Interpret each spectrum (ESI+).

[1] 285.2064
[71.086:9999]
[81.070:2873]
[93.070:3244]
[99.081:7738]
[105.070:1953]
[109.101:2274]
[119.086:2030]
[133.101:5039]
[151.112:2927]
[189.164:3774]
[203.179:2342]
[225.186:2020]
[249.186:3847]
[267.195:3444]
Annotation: The ion is C16H29O4+. Estimated probability 0.99. Retention time: 640 s.

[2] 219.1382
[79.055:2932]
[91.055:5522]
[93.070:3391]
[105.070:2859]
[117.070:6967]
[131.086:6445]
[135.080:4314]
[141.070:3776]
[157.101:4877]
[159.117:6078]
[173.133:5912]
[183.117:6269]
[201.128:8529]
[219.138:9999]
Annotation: The ion is C14H19O2+. Estimated probability 1.00. Retention time: 582 s.

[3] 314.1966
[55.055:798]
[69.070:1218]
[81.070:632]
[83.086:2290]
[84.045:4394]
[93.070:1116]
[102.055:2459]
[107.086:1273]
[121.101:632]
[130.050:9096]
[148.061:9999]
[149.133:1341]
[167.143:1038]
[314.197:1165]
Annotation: The ion is C16H28NO5+. Class: Carboxylic acids and derivatives. Estimated probability 0.99. Retention time: 608 s.

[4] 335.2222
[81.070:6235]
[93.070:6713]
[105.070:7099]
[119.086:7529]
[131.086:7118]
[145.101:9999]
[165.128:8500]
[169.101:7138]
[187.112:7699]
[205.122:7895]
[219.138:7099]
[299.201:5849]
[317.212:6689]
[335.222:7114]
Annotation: The ion is C20H31O4+. Estimated probability 1.00. Retention time: 591 s.

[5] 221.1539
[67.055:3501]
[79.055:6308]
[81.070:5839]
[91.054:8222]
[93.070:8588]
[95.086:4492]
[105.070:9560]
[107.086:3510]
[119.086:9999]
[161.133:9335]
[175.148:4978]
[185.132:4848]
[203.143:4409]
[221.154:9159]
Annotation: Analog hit: Walleminone | C=C1CC(O)C(O)C(C)C(=O)CC2C1CC2(C)C | [M+H-H2O]+ | delta -14.0157 | -CH2. 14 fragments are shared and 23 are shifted. That gives C14H21O2+. Treat the relationship as a lead only. Retention time: 595 s.

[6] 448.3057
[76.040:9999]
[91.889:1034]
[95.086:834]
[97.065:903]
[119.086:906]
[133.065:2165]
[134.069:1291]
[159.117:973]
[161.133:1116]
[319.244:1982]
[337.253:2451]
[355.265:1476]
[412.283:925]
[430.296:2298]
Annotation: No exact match. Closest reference: Ala-aMCA, CC(NC(=O)CCC(C)C1CCC2C3C(O)C(O)C4CC(O)CCC4(C)C3CCC12C)C(=O)O ([M+H-H2O]+ 462.3214), shifted by -14.0157 (-CH2). 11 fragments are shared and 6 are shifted. Ion formula C26H42NO5+. The formula is firmer than the structure. Retention time: 594 s.

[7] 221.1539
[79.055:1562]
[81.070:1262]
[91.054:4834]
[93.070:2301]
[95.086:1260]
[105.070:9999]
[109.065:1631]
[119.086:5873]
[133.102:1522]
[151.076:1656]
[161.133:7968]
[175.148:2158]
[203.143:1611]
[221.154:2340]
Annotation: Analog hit: Dihydrojasmonic Acid | CCCCCC1C(=O)CCC1CC(=O)O | [M+H-H2O]+ | delta +26.0157 | +C2H2. 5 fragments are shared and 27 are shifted. That gives C14H21O2+. Suggests C2H2 more (two carbons and a double bond). The link is tentative. Retention time: 628 s.

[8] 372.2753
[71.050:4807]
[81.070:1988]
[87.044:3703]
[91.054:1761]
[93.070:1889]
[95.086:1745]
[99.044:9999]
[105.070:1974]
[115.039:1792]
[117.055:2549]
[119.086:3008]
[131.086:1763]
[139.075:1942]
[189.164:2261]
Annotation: The ion is C20H38NO5+. Estimated probability 0.99. Retention time: 624 s.

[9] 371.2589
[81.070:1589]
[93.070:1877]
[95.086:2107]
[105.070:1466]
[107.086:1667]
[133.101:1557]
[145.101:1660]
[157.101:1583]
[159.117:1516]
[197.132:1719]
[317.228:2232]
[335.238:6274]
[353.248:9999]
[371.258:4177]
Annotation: The ion is C24H35O3+. Class: Steroids and steroid derivatives. Estimated probability 1.00. Retention time: 574 s.

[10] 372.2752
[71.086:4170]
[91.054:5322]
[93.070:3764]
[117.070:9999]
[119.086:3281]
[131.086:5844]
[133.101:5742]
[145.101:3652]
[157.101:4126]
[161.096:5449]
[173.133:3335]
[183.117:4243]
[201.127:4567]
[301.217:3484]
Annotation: Ion C20H38NO5+, likely [M+NH4]+ of C20H34O5; structure open. Estimated probability 0.92. Retention time: 582 s.

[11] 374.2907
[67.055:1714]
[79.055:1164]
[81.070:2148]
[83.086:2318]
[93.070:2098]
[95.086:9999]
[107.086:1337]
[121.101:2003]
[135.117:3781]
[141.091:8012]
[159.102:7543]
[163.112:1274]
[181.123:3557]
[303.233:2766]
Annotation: The ion is C20H40NO5+. Estimated probability 0.99. Retention time: 604 s.

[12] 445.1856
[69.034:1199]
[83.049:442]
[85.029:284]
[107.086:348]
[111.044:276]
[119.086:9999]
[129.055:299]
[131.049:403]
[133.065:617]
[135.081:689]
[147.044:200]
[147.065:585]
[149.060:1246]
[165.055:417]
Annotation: The ion is C24H29O8+. Estimated probability 0.99. Retention time: 576 s.

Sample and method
Source given for the study: 818|Bacteroides thetaiotaomicron
Acquired on: Q Exactive
Extract: C18 SPE, methanol-water (1:1)
Medium: PSB
Method: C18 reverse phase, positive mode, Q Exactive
Treatment: Beef extract
Time: 72 h
Title: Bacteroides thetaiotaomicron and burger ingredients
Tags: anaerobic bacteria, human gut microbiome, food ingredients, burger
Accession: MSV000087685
